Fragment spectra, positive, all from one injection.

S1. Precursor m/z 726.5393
(265.251, 4);
(290.283, 4);
(303.267, 3);
(308.294, 4);
(337.273, 33) = C21H37O3+;
(339.288, 100) = C21H39O3+;
(388.260, 72) = C20H39NO4P+;
(390.275, 17) = C20H41NO4P+;
(460.280, 2);
(462.297, 15) = C23H45NO6P+;
(585.521, 61) = C39H69O3+;
(708.529, 7) = C41H75NO6P+ loss of H2O;
(724.206, 3);
(726.538, 78) = C41H77NO7P+ (precursor)
ID: Likely formula C41H76NO7P ([M+H]+, ion C41H77NO7P+). Likely class: Glycerophospholipids. Retention time: 6.8 min.

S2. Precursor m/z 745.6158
(125.000, 1);
(184.073, 43) = C5H15NO4P+;
(264.268, 7) = C18H34N+;
(339.285, 1);
(530.527, 3) = C36H68NO+;
(532.544, 1);
(548.536, 12);
(566.553, 2);
(603.532, 2);
(604.533, 16);
(710.588, 29) = C42H81NO5P+ loss of H2O + NH3;
(727.602, 2);
(728.597, 20) = C42H83NO6P+ loss of NH3;
(745.617, 100) = C42H86N2O6P+ (precursor)
ID: SM 37:1;O2, C42H85N2O6P, [M+H]+; sphingomyelin by its class-specific fragments. Sum composition; the individual chains are not resolved. Retention time: 6.8 min.

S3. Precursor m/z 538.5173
(252.267, 10) = C17H34N+;
(256.260, 2);
(264.268, 99) = C18H34N+;
(282.278, 14) = C18H36NO+;
(490.491, 3);
(502.497, 12) = C34H64NO+ loss of 2 H2O;
(520.507, 100) = C34H66NO2+ loss of H2O;
(538.519, 14) = C34H68NO3+ (precursor)
ID: Fragments are those of a ceramide. Mass fits Cer 18:1;O2/16:0, C34H67NO3, as [M+H]+. Retention time: 6.9 min.

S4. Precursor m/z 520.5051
(81.081, 1);
(239.237, 2);
(252.265, 19);
(256.259, 5);
(264.267, 100) = C18H34N+;
(281.059, 1);
(282.282, 11);
(502.503, 13);
(520.507, 90) = C34H66NO2+ (precursor)
ID: Ion formula C34H66NO2+; adduct and structure open. Retention time: 6.9 min.

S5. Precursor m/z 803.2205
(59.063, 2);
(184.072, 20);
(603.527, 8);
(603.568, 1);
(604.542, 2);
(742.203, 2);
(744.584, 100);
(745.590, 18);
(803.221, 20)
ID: Unassigned. Retention time: 6.9 min.

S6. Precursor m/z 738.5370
(129.056, 1);
(131.087, 1);
(203.180, 1);
(269.225, 1);
(280.300, 2) = C19H38N+;
(293.285, 2) = C20H37O+;
(361.273, 38) = C23H37O3+;
(378.276, 19);
(452.313, 1);
(484.279, 4) = C25H43NO6P+;
(597.521, 13) = C40H69O3+;
(695.504, 1);
(720.529, 1);
(738.539, 100) = C42H77NO7P+ (precursor)
ID: Likely formula C42H76NO7P ([M+H]+, ion C42H77NO7P+). Likely class: Glycerophospholipids. Retention time: 7.0 min.

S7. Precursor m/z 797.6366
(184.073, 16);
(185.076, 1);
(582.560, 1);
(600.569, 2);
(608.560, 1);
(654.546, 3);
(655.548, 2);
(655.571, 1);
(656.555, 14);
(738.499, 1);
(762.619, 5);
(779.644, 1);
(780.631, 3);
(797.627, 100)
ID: No confident match or formula. Retention time: 7.1 min.

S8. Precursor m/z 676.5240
(211.208, 2);
(229.214, 2);
(279.264, 1);
(285.240, 52) = C17H33O3+;
(294.315, 3) = C20H40N+;
(307.297, 3) = C21H39O+;
(313.272, 34) = C19H37O3+;
(364.260, 16) = C18H39NO4P+;
(392.290, 26) = C20H43NO4P+;
(393.246, 3);
(436.272, 2);
(535.501, 21);
(658.512, 3) = C37H73NO6P+ loss of H2O;
(676.521, 100) = C37H75NO7P+ (precursor)
ID: Likely formula C37H74NO7P ([M+H]+, ion C37H75NO7P+). Likely class: Glycerophospholipids. Retention time: 7.1 min.

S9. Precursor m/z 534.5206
(252.268, 10) = C17H34N+;
(264.268, 95) = C18H34N+;
(270.277, 2);
(282.278, 15) = C18H36NO+;
(504.509, 3);
(516.509, 9);
(534.523, 100) = C35H68NO2+ (precursor)
ID: Ion formula C35H68NO2+; adduct and structure open. Likely class: Sphingolipids. Retention time: 7.2 min.

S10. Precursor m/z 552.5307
(252.268, 14) = C17H34N+;
(264.268, 100) = C18H34N+;
(270.278, 3);
(282.279, 21) = C18H36NO+;
(504.510, 6) = C34H66NO+ loss of CH4O2;
(516.510, 18) = C35H66NO+ loss of 2 H2O;
(534.521, 92) = C35H68NO2+ loss of H2O;
(552.532, 18) = C35H70NO3+ (precursor)
ID: Level 3: Cer 18:1;O2/17:0 | C35H69NO3 | [M+H]+. Retention time: 7.2 min.

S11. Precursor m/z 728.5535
(135.117, 2) = C10H15+;
(247.241, 2);
(265.252, 4) = C18H33O+;
(292.299, 6) = C20H38N+;
(305.284, 5) = C21H37O+;
(308.293, 2) = C20H38NO+;
(339.288, 100) = C21H39O3+;
(390.275, 72) = C20H41NO4P+;
(462.295, 10) = C23H45NO6P+;
(464.310, 3) = C23H47NO6P+;
(587.536, 48) = C39H71O3+;
(710.540, 6);
(726.213, 2);
(728.551, 78) = C41H79NO7P+ (precursor)
ID: PE O-36:3, C41H78NO7P, [M+H]+ (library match). Class: ether phosphatidylethanolamine. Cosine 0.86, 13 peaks. Retention time: 7.2 min.

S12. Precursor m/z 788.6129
(86.098, 1);
(125.000, 3) = C2H6O4P+;
(184.073, 28) = C5H15NO4P+;
(184.850, 1);
(184.865, 1);
(184.962, 2);
(185.068, 1);
(185.167, 1);
(504.341, 1);
(506.357, 1);
(524.367, 2) = C26H55NO7P+;
(605.545, 1);
(786.079, 7);
(788.607, 100) = C44H87NO8P+ (precursor)
ID: Fragments are those of a phosphatidylcholine. Mass fits PC 36:1, C44H86NO8P, as [M+H]+. Only the total of carbons and double bonds is known. Retention time: 7.2 min.

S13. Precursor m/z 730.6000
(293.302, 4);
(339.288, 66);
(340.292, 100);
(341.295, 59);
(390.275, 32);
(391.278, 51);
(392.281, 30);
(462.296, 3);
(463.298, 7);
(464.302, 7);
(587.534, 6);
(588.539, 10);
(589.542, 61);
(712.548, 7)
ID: Not annotated. Retention time: 7.3 min.

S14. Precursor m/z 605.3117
(213.164, 2) = C16H21+;
(215.143, 5) = C15H19O+;
(223.052, 9);
(241.062, 2);
(243.176, 3) = C17H23O+;
(271.206, 12) = C19H27O+;
(279.115, 29);
(297.125, 5);
(335.177, 25) = C19H28O3P+;
(343.086, 4);
(361.096, 3);
(493.189, 4);
(549.250, 7);
(605.311, 100) = C33H51O6P2+ (precursor)
ID: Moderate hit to Bis (2,4-di-tert-butylphenyl) pentaerythritol diphosphite, CC(C)(C)c1cc(C(C)(C)C)ccc1OP1OCC2(COP(Oc3ccc(C(C)(C)C)cc3C(C)(C)C)OC2)CO1; C33H50O6P2 as [M+H]+. The formula is firmer than the structure. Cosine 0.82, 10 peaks. Retention time: 7.4 min.

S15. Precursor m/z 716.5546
(135.118, 1);
(265.252, 2);
(280.300, 4) = C19H38N+;
(293.283, 5) = C20H37O+;
(308.296, 1);
(325.274, 5) = C20H37O3+;
(339.290, 91) = C21H39O3+;
(378.277, 40);
(392.292, 3);
(452.314, 2);
(462.297, 5) = C23H45NO6P+;
(575.537, 26) = C38H71O3+;
(698.543, 3);
(716.554, 100) = C40H79NO7P+ (precursor)
ID: Likely formula C40H78NO7P ([M+H]+, ion C40H79NO7P+). Retention time: 7.4 min.

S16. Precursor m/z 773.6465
(125.001, 1);
(184.074, 43) = C5H15NO4P+;
(264.269, 3) = C18H34N+;
(558.556, 2);
(576.566, 6);
(594.581, 1);
(605.546, 1);
(631.561, 4);
(632.566, 50);
(738.620, 14) = C44H85NO5P+ loss of H2O + NH3;
(755.633, 2);
(756.629, 10) = C44H87NO6P+ loss of NH3;
(771.170, 1);
(773.641, 100)
ID: Fragments are those of a sphingomyelin. Mass fits SM 39:1;O2, C44H89N2O6P, as [M+H]+. Only the total of carbons and double bonds is known. Retention time: 7.4 min.

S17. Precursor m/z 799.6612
(125.000, 1);
(184.074, 44) = C5H15NO4P+;
(262.252, 2);
(264.268, 2) = C18H34N+;
(584.573, 1);
(601.571, 6);
(602.581, 5);
(618.576, 1);
(619.579, 7);
(764.634, 11) = C46H87NO5P+ loss of H2O + NH3;
(781.636, 20);
(782.644, 8) = C46H89NO6P+ loss of NH3;
(797.097, 2);
(799.661, 100) = C46H92N2O6P+ (precursor)
ID: Fragments are those of a sphingomyelin. Mass fits SM 41:2;O2, C46H91N2O6P, as [M+H]+. Sum composition; the individual chains are not resolved. Retention time: 7.5 min.

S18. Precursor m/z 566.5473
(252.268, 7) = C17H34N+;
(264.268, 83) = C18H34N+;
(282.278, 11) = C18H36NO+;
(284.293, 2);
(518.526, 3);
(530.527, 11) = C36H68NO+ loss of 2 H2O;
(548.537, 100) = C36H70NO2+ loss of H2O;
(566.551, 14) = C36H72NO3+ (precursor)
ID: [M+H]+ of Cer 18:1;O2/18:0, C36H71NO3 (rule-based lipid annotation). Double-bond positions are not determined. Retention time: 7.5 min.

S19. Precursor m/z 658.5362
(161.132, 1);
(215.180, 1);
(223.148, 1);
(227.180, 2);
(239.238, 2);
(257.248, 2);
(269.227, 1);
(293.223, 7);
(311.236, 10) = C22H31O+;
(313.273, 100) = C19H37O3+;
(385.272, 20) = C25H37O3+;
(623.498, 9);
(641.505, 15);
(658.537, 70) = C41H72NO5+ (precursor)
ID: [M+NH4]+ of DG 16:0_22:6, C41H68O5 (rule-based lipid annotation). Chain lengths come from the fragments; sn-positions and double-bond positions are open. Retention time: 7.5 min.

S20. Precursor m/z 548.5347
(252.261, 3);
(252.271, 5);
(264.268, 90) = C18H34N+;
(272.114, 2);
(282.280, 11) = C18H36NO+;
(518.530, 15) = C35H68NO+ loss of CH2O;
(530.522, 1);
(530.538, 5);
(548.537, 100) = C36H70NO2+ (precursor)
ID: Ion formula C36H70NO2+; adduct and structure open. Likely class: Sphingolipids. Possibly an in-source product of S18. Retention time: 7.5 min.

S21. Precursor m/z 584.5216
(121.101, 1);
(135.115, 1);
(239.240, 1);
(257.244, 2);
(285.239, 10);
(311.257, 52) = C19H35O3+;
(313.272, 48) = C19H37O3+;
(339.289, 11) = C21H39O3+;
(549.485, 100) = C35H65O4+ loss of H2O + NH3;
(567.495, 9) = C35H67O5+ loss of NH3;
(584.518, 33) = C35H70NO5+ (precursor)
ID: Lipid: DG 16:0_16:1 (C35H66O5, [M+NH4]+). Retention time: 7.5 min.

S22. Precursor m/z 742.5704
(339.288, 22) = C21H39O3+;
(341.305, 1) = C21H41O3+;
(353.304, 17) = C22H41O3+;
(367.322, 1) = C23H43O3+;
(390.274, 7) = C20H41NO4P+;
(404.290, 13) = C21H43NO4P+;
(478.317, 1);
(601.549, 13);
(627.526, 3);
(627.562, 1);
(724.561, 1) = C42H79NO6P+ loss of H2O;
(725.501, 2);
(740.193, 1);
(742.567, 100) = C42H81NO7P+ (precursor)
ID: Likely formula C42H80NO7P ([M+H]+, ion C42H81NO7P+). Retention time: 7.5 min.

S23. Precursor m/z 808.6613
(252.268, 2);
(262.253, 10) = C18H32N+;
(264.268, 17) = C18H34N+;
(280.262, 1);
(282.279, 3);
(598.588, 3);
(610.589, 19);
(612.604, 3);
(628.598, 56);
(646.609, 8) = C42H80NO3+;
(788.110, 1);
(790.649, 100) = C48H88NO7+ loss of H2O;
(808.661, 33) = C48H90NO8+ (precursor)
ID: Likely formula C48H89NO8 ([M+H]+, ion C48H90NO8+). Likely class: Sphingolipids. Retention time: 7.5 min.

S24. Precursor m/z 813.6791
(86.098, 2);
(125.000, 4) = C2H6O4P+;
(166.062, 1);
(184.073, 53) = C5H15NO4P+;
(184.850, 2);
(184.865, 1);
(184.962, 4);
(185.068, 2);
(185.167, 2);
(612.600, 1);
(736.594, 1);
(795.664, 16);
(811.064, 8);
(813.673, 100)
ID: [M+H]+ of SM 42:2;O2, C47H93N2O6P (rule-based lipid annotation). Retention time: 7.7 min.

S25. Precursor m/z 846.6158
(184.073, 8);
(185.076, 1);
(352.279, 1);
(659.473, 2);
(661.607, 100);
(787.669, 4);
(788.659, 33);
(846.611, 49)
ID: Fragments are those of a phosphatidylserine. Mass fits PS 40:1, C46H88NO10P, as [M+H]+. Retention time: 7.7 min.

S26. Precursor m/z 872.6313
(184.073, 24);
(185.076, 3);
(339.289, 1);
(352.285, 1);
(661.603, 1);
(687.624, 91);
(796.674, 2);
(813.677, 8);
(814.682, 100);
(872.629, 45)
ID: PS 42:2, C48H90NO10P, [M+H]+; phosphatidylserine by its class-specific fragments. Retention time: 7.7 min.

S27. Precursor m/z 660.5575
(117.070, 3);
(201.179, 5);
(203.182, 15);
(213.163, 4);
(215.179, 4);
(269.223, 6);
(287.237, 22) = C20H31O+;
(313.272, 33) = C19H37O3+;
(339.288, 100) = C21H39O3+;
(361.273, 33) = C23H37O3+;
(387.289, 16) = C25H39O3+;
(625.510, 37);
(643.526, 52) = C41H71O5+ loss of NH3;
(660.550, 75) = C41H74NO5+ (precursor)
ID: Likely formula C41H70O5 ([M+NH4]+, ion C41H74NO5+). Likely class: Glycerolipids. Retention time: 7.7 min.

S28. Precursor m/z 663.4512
(327.074, 3);
(363.191, 1);
(383.140, 6) = C22H24O4P+;
(439.202, 19) = C26H32O4P+;
(495.221, 1);
(495.261, 59);
(549.555, 1);
(549.616, 1);
(551.324, 43) = C34H48O4P+;
(607.388, 46) = C38H56O4P+ loss of C4H8;
(661.318, 1);
(663.446, 100) = C42H64O4P+ (precursor)
ID: Neutral formula C42H63O4P ([M+H]+); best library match Tris(2,4-di-tert-butylphenyl)phosphate, SMILES CC(C)(C)c1ccc(OP(=O)(Oc2ccc(C(C)(C)C)cc2C(C)(C)C)Oc2ccc(C(C)(C)C)cc2C(C)(C)C)c(C(C)(C)C)c1. Regioisomers cannot be ruled out by MS2. Class: Organic phosphoric acids and derivatives. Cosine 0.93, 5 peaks. Retention time: 7.7 min.

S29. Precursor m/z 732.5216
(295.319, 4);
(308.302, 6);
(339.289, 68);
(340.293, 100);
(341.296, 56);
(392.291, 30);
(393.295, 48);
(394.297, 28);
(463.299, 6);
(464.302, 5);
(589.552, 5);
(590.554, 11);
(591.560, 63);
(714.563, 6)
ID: No confident match or formula. Retention time: 7.7 min.

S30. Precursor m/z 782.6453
(252.269, 2) = C17H34N+;
(264.268, 14) = C18H34N+;
(282.280, 1) = C18H36NO+;
(356.352, 1) = C22H46NO2+;
(390.272, 1);
(393.335, 3) = C25H45O3+;
(444.326, 1);
(590.582, 4) = C39H76NO2+;
(602.583, 27) = C40H76NO2+;
(604.598, 5) = C40H78NO2+;
(620.596, 10) = C40H78NO3+;
(641.581, 3) = C43H77O3+;
(764.624, 1);
(782.643, 100) = C46H88NO8+ (precursor)
ID: Level 3: HexCer 18:1;O2/22:1 | C46H87NO8 | [M+H]+. Double-bond positions are not determined. Retention time: 7.8 min.

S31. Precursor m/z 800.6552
(252.268, 3);
(264.268, 17) = C18H34N+;
(282.279, 2);
(356.350, 2);
(590.581, 7);
(602.582, 37) = C40H76NO2+;
(604.598, 4) = C40H78NO2+;
(620.593, 42) = C40H78NO3+;
(638.603, 4) = C40H80NO4+;
(782.645, 100) = C46H88NO8+ loss of H2O;
(800.656, 30) = C46H90NO9+ (precursor)
ID: Likely formula C46H89NO9 ([M+H]+, ion C46H90NO9+). Likely class: Fatty Acyls. Retention time: 7.8 min.

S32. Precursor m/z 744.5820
(221.084, 2);
(339.287, 35) = C21H39O3+;
(353.301, 13);
(355.072, 3);
(367.324, 5);
(392.293, 6);
(406.308, 16);
(462.287, 2);
(534.961, 2);
(603.528, 2);
(603.561, 20);
(629.546, 3);
(726.575, 4) = C42H81NO6P+ loss of H2O;
(744.585, 100) = C42H83NO7P+ (precursor)
ID: Likely formula C42H82NO7P ([M+H]+, ion C42H83NO7P+). Likely class: Glycerophospholipids. Retention time: 7.9 min.

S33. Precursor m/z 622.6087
(95.088, 2);
(252.267, 14) = C17H34N+;
(264.266, 99) = C18H34N+;
(266.279, 6);
(282.278, 12) = C18H36NO+;
(284.295, 1);
(340.348, 2);
(574.591, 13) = C39H76NO+ loss of CH4O2;
(586.577, 3);
(586.604, 9);
(604.595, 95);
(604.632, 4);
(622.609, 100) = C40H80NO3+ (precursor)
ID: Lipid: Cer 18:1;O2/22:0 (C40H79NO3, [M+H]+). Double-bond positions are not determined. Retention time: 7.9 min.

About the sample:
Sample: run type: pooled QC; method: positive ion mode
Title: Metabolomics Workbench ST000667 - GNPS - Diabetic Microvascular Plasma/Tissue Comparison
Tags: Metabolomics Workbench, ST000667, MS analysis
